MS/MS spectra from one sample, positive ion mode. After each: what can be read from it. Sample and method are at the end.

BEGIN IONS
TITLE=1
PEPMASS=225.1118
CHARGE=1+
135.044 999 C8H7O2+ loss of C4H10O2
133.065 272 C9H9O+ loss of C3H8O3
184.097 217
161.096 130 C11H13O+ loss of CH2O2 + H2O
171.080 128 C12H11O+ loss of 3 H2O
189.091 95 C12H13O2+ loss of 2 H2O
207.101 89 C12H15O3+ loss of H2O
145.065 89 C10H9O+ loss of C2H8O3
136.047 46
147.080 40 C10H11O+ loss of C2H6O3
185.059 35
143.085 32
END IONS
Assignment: Ion C12H17O4+, likely [M+H]+ of C12H16O4; structure open. RT = 3.6 min.
Structure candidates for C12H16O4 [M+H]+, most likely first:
- 1-(1,3-Dihydro-4-hydroxy-1-isobenzofuran, CC(O)C(O)CC1OCc2c(O)cccc21 31%
- Vaccinol L, CC(O)C(O)CCc1cccc(O)c1C=O 12%
- Xylarinol B, CC(O)C1CC(O)c2cccc(O)c2CO1 6%
- something else 51%

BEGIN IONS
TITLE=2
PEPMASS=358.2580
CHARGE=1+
358.258 999 precursor
258.170 767 C13H24NO4+
299.037 514
218.138 175 C10H20NO4+
341.047 136
317.116 116
201.112 115 C10H17O4+
101.023 114 C4H5O3+
203.104 97
179.031 70
259.173 67
271.042 61
85.065 56 C5H9O+
145.049 54 C6H9O4+
281.026 53
84.081 50 C5H10N+
102.091 46 C5H12NO+
123.117 41 C9H15+
135.044 37 C8H7O2+
315.068 35
184.169 35 C11H22NO+
81.070 32 C6H9+
END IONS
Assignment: Ion C19H36NO5+, likely [M+H]+ of C19H35NO5; structure open. RT = 3.7 min.
Structure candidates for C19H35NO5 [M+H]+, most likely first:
- CCCCOC(=O)CCC(=O)OCCN1C(C)(C)CC(O)CC1(C)C (in silico) 20%
- CC(C)COC(=O)CCC(=O)OCCN1C(C)(C)CC(O)CC1(C)C (in silico) 3%
- something else 77%

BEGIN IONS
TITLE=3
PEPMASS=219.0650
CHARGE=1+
149.059 999 C9H9O2+ loss of C3H2O2
219.065 458 precursor
191.070 208 C11H11O3+ loss of CO
150.063 50
200.070 32
END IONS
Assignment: Composition C12H11O4+; not identified further. RT = 3.6 min

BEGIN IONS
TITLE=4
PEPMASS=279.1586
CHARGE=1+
243.138 999 C16H19O2+ loss of 2 H2O
137.060 792 C8H9O2+
123.080 676 C8H11O+
261.148 594 C16H21O3+ loss of H2O
279.158 563 precursor
109.065 485 C7H9O+
151.075 395 C9H11O2+
225.127 392 C16H17O+ loss of 3 H2O
261.075 299
217.086 288 C13H13O3+ loss of C3H10O
219.065 250
107.085 245 C8H11+
177.091 229 C11H13O2+
147.080 229 C10H11O+
81.070 219 C6H9+
105.070 201 C8H9+
95.085 193 C7H11+
243.065 173
215.143 161 C15H19O+ loss of CH2O2 + H2O
207.117 152 C16H15+ loss of H8O4
197.132 146 C15H17+ loss of CH6O4
159.080 130 C11H11O+
END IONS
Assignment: Composition C16H23O4+; not identified further. RT = 3.7 min

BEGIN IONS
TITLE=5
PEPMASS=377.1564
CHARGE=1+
359.146 999 C18H24NaO6+ loss of H2O
377.156 613 precursor
360.149 124
330.206 44
END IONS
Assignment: Ion C18H26NaO7+, likely [M+Na]+ of C18H26O7; structure open. RT = 3.7 min

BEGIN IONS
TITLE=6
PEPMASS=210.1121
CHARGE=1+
154.050 999 C7H8NO3+ loss of C4H8
112.039 189 C5H6NO2+ loss of C6H10O
168.065 126 C8H10NO3+ loss of C3H6
210.111 75 precursor
193.122 65
150.055 52 C8H8NO2+ loss of C3H8O
151.112 51 C10H15O+ loss of CHNO2
133.101 50 C10H13+ loss of CH3NO3
135.044 49 C8H7O2+ loss of C3H9NO
155.053 38
175.111 32
149.060 31
149.096 30
137.049 30
END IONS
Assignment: Composition C11H16NO3+; not identified further. RT = 3.7 min

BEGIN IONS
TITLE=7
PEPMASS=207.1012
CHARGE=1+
135.044 999 C8H7O2+ loss of C4H8O
161.096 424 C11H13O+ loss of CH2O2
133.065 318 C9H9O+ loss of C3H6O2
147.080 134
145.065 120
171.080 119 C12H11O+ loss of 2 H2O
189.091 97 C12H13O2+ loss of H2O
207.101 53 precursor
121.065 51 C8H9O+ loss of C4H6O2
61.029 47
136.047 45
143.085 43 C11H11+ loss of CH2O2 + H2O
107.049 35 C7H7O+
147.044 30 C9H7O2+ loss of C3H8O
END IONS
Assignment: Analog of Butylphthalide (CCCCC1OC(=O)c2ccccc21); mass difference +15.9949, +O. 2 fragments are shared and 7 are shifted. Likely C12H14O3, observed as [M+H]+. The formula is firmer than the structure. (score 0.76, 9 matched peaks). RT = 3.7 min

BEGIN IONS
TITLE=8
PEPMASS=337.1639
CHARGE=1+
319.153 999 C18H23O5+ loss of H2O
161.096 993 C11H13O+
177.127 517 C12H17O+
179.106 451 C11H15O2+
175.111 440 C12H15O+
301.143 439 C18H21O4+ loss of 2 H2O
283.132 327 C18H19O3+ loss of 3 H2O
119.085 322 C9H11+
133.101 300 C10H13+
255.137 258 C17H19O2+ loss of CH6O4
87.044 250 C4H7O2+
203.106 250 C13H15O2+
241.122 241 C16H17O2+ loss of C2H8O4
99.044 198 C5H7O2+
157.101 184 C12H13+
273.148 164 C17H21O3+ loss of CH2O2 + H2O
337.162 151 precursor
237.127 133 C17H17O+
265.122 130 C18H17O2+ loss of H8O4
115.039 128 C5H7O3+
159.117 123 C12H15+
259.132 121 C16H19O3+ loss of C2H6O3
END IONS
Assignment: Ion C18H25O6+, likely [M+H]+ of C18H24O6; structure open. RT = 3.7 min.
Structure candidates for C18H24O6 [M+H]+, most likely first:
- Dihydrotetrodecamycin, CC1OC(=O)C2=C1OC1C(O)C3(O)CCCCC3C(C)(C2=O)C1C 5%
- CC(CCC(=O)O)C1=CCC2(C)OC3=C(CC12)C(=O)C(O)CC3O (in silico) 3%
- something else 92%

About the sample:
Organism: Alternaria
Instrument: Q Exactive
Material: fungal culture extract
Time: 3 weeks
Method: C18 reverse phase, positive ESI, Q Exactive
Extract: ethyl acetate
Dataset: Chemical and Genetic Fungal Diversity
